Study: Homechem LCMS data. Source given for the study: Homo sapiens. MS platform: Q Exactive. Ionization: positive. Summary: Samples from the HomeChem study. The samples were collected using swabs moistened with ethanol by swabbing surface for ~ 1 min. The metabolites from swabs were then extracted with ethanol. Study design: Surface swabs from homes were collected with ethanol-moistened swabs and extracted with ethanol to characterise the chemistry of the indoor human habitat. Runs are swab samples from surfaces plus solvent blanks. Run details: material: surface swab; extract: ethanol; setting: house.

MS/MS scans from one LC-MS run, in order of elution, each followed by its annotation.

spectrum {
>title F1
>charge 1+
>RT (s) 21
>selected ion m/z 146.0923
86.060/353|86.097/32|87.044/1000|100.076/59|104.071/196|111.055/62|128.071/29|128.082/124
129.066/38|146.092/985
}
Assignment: [M+H]+ of 4-guanidinobutanoic acid (C5H11N3O2); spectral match. N=C(N)NCCCC(=O)O

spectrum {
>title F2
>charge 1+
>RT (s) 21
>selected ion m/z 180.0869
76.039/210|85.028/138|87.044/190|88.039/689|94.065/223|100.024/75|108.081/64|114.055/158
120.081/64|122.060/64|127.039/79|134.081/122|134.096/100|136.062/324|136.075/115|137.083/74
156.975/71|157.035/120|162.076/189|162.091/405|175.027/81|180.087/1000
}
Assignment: Likely formula C6H13NO5 ([M+H]+, ion C6H14NO5+). (p = 0.95).
Chance of each structure for C6H13NO5 [M+H]+: Tricine, O=C(O)CNC(CO)(CO)CO 0.24; 2-(2,3,4-trihydroxybutylamino)acetic acid, O=C(O)CNCC(O)C(O)CO 0.12; not listed 0.64

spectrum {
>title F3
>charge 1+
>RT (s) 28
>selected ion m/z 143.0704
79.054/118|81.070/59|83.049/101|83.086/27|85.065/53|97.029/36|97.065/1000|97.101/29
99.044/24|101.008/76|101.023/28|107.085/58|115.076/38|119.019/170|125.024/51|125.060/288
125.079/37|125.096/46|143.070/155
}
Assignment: The ion is C7H11O3+. (p = 1.00)

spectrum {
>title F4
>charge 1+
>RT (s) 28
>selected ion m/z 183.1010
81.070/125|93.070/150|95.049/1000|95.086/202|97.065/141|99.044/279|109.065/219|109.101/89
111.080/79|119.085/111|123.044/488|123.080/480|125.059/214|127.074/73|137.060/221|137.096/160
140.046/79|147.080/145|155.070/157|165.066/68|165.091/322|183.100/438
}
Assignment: The ion is C10H15O3+. (p = 0.97)

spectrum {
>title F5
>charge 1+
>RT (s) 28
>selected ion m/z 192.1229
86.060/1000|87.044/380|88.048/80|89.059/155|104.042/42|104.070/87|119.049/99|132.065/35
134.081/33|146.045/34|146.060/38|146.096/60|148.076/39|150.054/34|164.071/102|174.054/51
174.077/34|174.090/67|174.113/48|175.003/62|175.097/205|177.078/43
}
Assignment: The ion is C8H18NO4+. (p = 0.95).
Chance of each structure for C8H17NO4 [M+H]+: 2-(2-hydroxyethoxy)ethyl 4-aminobutanoate, NCCCC(=O)OCCOCCO 0.52; not listed 0.48

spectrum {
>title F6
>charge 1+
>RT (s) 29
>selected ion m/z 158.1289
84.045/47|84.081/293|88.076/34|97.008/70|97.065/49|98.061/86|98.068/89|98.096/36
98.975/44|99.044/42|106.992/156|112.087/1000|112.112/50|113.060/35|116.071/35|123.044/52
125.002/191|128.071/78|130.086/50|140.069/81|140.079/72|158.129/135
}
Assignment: The ion is C7H16N3O+. (p = 0.98)

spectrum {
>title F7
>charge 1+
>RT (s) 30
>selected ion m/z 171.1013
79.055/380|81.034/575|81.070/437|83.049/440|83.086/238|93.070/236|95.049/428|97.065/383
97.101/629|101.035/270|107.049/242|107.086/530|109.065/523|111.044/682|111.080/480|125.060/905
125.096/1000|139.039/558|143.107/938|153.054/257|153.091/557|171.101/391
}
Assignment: The ion is C9H15O3+. (p = 1.00)

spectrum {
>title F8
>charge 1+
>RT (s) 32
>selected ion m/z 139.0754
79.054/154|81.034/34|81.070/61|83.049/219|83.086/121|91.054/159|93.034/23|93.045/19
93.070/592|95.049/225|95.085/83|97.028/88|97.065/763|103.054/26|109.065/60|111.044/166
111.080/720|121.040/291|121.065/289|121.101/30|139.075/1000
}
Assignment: The ion is C8H11O2+. (p = 1.00)

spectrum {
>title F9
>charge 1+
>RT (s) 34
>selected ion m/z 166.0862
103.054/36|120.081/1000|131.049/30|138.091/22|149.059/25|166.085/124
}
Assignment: The ion is C9H12NO2+. (p = 1.00)

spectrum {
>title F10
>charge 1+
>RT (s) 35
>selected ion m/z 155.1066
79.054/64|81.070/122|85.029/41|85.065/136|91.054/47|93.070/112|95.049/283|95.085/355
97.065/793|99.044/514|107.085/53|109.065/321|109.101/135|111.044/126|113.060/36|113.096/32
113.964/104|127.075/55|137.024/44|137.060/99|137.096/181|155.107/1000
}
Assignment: The ion is C9H15O2+. (p = 1.00)

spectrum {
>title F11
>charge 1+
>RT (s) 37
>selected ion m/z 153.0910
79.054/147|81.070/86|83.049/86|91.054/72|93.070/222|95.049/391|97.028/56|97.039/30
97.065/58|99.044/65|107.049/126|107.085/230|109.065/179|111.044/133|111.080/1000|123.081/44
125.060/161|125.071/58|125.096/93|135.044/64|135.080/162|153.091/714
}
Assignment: The ion is C9H13O2+. (p = 1.00)

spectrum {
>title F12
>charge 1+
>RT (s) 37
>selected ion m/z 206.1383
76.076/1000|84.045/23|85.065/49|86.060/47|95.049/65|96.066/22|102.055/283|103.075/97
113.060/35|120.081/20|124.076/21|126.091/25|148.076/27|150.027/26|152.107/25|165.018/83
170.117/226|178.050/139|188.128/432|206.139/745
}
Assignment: Neutral formula C9H19NO4 ([M+H]+); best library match Dexpanthenol, SMILES CC(C)(CO)C(O)C(=O)NCCCO.

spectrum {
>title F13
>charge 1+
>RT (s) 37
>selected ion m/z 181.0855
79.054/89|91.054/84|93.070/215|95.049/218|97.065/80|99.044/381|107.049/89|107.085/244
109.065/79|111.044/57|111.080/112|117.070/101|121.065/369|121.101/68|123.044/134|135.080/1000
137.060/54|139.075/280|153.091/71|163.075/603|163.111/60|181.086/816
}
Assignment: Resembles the [M+H-H2O]+ spectrum of 3,4-dihydroxyphenylglycol (OCC(O)c1ccc(O)c(O)c1, m/z 153.0546); the precursor differs by +C2H4. Ion formula C10H13O3+. The scaffold is a hypothesis.

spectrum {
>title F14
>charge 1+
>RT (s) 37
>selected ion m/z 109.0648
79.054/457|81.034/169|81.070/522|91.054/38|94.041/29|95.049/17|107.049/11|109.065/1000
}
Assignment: The ion is C7H9O+. (p = 1.00)

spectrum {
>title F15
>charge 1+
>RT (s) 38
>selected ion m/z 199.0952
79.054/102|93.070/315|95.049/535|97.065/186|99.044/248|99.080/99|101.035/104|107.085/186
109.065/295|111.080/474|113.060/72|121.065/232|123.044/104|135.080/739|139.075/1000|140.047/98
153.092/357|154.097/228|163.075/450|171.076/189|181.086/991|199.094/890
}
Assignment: Level 3: related to the [M+H]+ ion of 7,8-dihydroxy-3,5,7-trimethyl-8,8a-dihydro-1H-isochromen-6(7H)-one, CC1=CC2=C(C)C(=O)C(C)(O)C(O)C2CO1, with -C2H2 (-26.0157 Da). That gives C10H14O4 ([M+H]+). The formula is firmer than the structure.

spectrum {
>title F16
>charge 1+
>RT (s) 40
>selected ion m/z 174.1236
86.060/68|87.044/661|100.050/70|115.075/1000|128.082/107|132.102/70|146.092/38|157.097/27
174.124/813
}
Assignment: Likely formula C7H15N3O2 ([M+H]+, ion C7H16N3O2+). Class: Carboxylic acids and derivatives. (p = 0.99).
Chance of each structure for C7H15N3O2 [M+H]+: ethyl 4-(diaminomethylideneamino)butanoate, CCOC(=O)CCCNC(=N)N (in silico) 0.17; not listed 0.83

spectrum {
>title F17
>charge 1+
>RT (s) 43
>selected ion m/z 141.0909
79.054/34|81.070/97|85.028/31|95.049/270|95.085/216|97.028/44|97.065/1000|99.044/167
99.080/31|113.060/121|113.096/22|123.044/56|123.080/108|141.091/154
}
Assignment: The ion is C8H13O2+. (p = 1.00)

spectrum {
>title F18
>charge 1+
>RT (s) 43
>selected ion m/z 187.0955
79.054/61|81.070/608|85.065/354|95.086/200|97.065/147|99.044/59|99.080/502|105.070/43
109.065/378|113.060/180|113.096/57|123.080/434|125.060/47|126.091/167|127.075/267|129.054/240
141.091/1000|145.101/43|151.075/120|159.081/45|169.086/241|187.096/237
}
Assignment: Likely formula C9H14O4 ([M+H]+, ion C9H15O4+). (p = 0.95)

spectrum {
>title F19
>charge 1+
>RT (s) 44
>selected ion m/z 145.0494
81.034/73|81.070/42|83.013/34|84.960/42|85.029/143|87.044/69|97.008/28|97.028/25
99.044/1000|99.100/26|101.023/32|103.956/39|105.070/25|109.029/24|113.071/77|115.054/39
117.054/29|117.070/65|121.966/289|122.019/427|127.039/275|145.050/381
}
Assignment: The ion is C6H9O4+. (p = 1.00)

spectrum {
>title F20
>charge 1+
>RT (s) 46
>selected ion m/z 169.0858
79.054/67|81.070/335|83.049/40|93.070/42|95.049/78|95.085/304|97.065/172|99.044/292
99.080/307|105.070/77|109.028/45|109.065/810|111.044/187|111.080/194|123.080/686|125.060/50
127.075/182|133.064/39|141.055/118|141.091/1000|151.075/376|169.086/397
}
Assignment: The ion is C9H13O3+. (p = 1.00)
